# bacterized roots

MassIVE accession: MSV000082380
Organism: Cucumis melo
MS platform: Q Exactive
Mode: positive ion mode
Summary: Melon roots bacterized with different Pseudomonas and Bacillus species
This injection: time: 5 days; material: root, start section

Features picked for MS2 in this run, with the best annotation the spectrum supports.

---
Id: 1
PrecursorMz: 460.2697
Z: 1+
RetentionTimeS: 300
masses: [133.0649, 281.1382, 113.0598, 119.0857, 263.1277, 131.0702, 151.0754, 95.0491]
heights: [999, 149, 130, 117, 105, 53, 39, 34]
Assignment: Tentative composition C26H38NO6+.
Peak assignments: 281.1382 C15H21O5+ | 263.1277 C15H19O4+ | 133.0649 C9H9O+ | 131.0702 C6H11O3+ | 119.0857 C9H11+ | 113.0598 C6H9O2+

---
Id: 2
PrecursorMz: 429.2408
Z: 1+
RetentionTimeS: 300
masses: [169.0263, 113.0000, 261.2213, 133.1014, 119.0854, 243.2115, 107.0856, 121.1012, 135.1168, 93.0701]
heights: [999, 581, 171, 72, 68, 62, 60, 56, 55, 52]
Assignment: Ion formula C22H38O6P+; adduct and structure open. Another ion of the same compound would help confirm this.
Peak assignments: 261.2213 C18H29O+ | 243.2115 C18H27+ | 169.0263 C4H10O5P+ | 135.1168 C10H15+ | 133.1014 C10H13+ | 121.1012 C9H13+ | 119.0854 C9H11+ | 113.0000 CH6O4P+ | 107.0856 C8H11+ | 93.0701 C7H9+

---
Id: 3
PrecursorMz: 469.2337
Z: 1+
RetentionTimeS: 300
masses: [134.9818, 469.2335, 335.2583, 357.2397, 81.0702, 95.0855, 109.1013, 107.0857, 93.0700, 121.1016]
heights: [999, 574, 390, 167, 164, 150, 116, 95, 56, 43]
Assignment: Ion C22H39NaO7P+, likely [M+Na]+ of C22H39O7P; structure open.
Peak assignments: 469.2335 precursor | 335.2583 C21H35O3+ | 134.9818 CH5NaO4P+ | 121.1016 C9H13+ | 109.1013 C8H13+ | 107.0857 C8H11+ | 95.0855 C7H11+ | 93.0700 C7H9+ | 81.0702 C6H9+

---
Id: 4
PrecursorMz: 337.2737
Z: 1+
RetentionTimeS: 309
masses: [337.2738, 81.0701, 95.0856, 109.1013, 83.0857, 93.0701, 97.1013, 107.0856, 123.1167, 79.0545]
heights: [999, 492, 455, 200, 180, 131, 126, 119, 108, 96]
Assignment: Ion formula C21H37O3+; adduct and structure open.
Peak assignments: 337.2738 precursor | 123.1167 C9H15+ | 109.1013 C8H13+ | 107.0856 C8H11+ | 97.1013 C7H13+ | 95.0856 C7H11+ | 93.0701 C7H9+ | 83.0857 C6H11+ | 81.0701 C6H9+ | 79.0545 C6H7+

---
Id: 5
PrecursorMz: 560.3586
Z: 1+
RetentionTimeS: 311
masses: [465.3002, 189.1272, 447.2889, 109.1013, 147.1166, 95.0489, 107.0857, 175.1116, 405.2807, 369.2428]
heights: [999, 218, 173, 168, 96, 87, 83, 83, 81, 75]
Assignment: Ion C32H50NO7+, likely [M+NH4]+ of C32H46O7; structure open.
Possible structures for C32H46O7 [M+NH4]+ (probability): CC(=O)OC(C)(C)C=CC(=O)C(C)(O)C1C(O)CC2(C)C3CC=C4C(C=C(O)CC4(C)C)C3(C)C(=O)CC12C 0.09 | 16-deoxycucurbitacin B, CC(=O)OC(C)(C)C=CC(=O)C(C)(O)C1CCC2(C)C3CC=C4C(CC(O)C(=O)C4(C)C)C3(C)C(=O)CC12C 0.04 | CC(=O)OC(C)(C)C=CC(=O)C(C)C1C(O)CC2(C)C3CC=C4C(CC(O)C(=O)C4(C)C)C3(C)C(=O)CC12C (in silico) 0.03 | other 0.84
Peak assignments: 465.3002 C30H41O4+ loss of C2H9NO3 | 447.2889 C30H39O3+ | 369.2428 C24H33O3+ | 189.1272 C13H17O+ | 175.1116 C12H15O+ | 147.1166 C11H15+ | 109.1013 C8H13+ | 107.0857 C8H11+ | 95.0489 C6H7O+

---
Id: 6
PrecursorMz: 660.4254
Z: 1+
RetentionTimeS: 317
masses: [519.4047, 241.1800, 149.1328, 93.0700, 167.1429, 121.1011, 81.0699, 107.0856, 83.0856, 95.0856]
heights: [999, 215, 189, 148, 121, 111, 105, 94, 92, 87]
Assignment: Ion formula C34H63NO9P+; adduct and structure open. Class: Glycerophospholipids.
Peak assignments: 519.4047 C32H55O5+ | 241.1800 C14H25O3+ | 167.1429 C11H19O+ | 149.1328 C11H17+ | 121.1011 C9H13+ | 107.0856 C8H11+ | 95.0856 C7H11+ | 93.0700 C7H9+ | 83.0856 C6H11+ | 81.0699 C6H9+

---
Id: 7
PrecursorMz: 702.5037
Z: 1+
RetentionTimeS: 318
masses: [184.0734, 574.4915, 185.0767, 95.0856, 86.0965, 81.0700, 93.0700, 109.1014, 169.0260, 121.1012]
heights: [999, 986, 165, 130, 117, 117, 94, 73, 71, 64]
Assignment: phosphatidylcholine; PC 30:2; C38H72NO8P; [M+H]+.
Peak assignments: 184.0734 C5H15NO4P+ | 169.0260 C4H10O5P+ | 121.1012 C9H13+ | 109.1014 C8H13+ | 95.0856 C7H11+ | 93.0700 C7H9+ | 86.0965 C5H12N+ | 81.0700 C6H9+

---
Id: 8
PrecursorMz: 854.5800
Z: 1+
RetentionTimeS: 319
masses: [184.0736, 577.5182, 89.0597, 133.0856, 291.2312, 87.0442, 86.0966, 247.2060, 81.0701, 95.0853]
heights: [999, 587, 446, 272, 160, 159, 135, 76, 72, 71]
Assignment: Formula only (level 4): ion C43H85NO13P+; adduct uncertain.
Peak assignments: 577.5182 C37H69O4+ | 291.2312 C19H31O2+ | 247.2060 C17H27O+ | 184.0736 C5H15NO4P+ | 133.0856 C6H13O3+ | 95.0853 C7H11+ | 89.0597 C4H9O2+ | 87.0442 C4H7O2+ | 86.0966 C5H12N+ | 81.0701 C6H9+
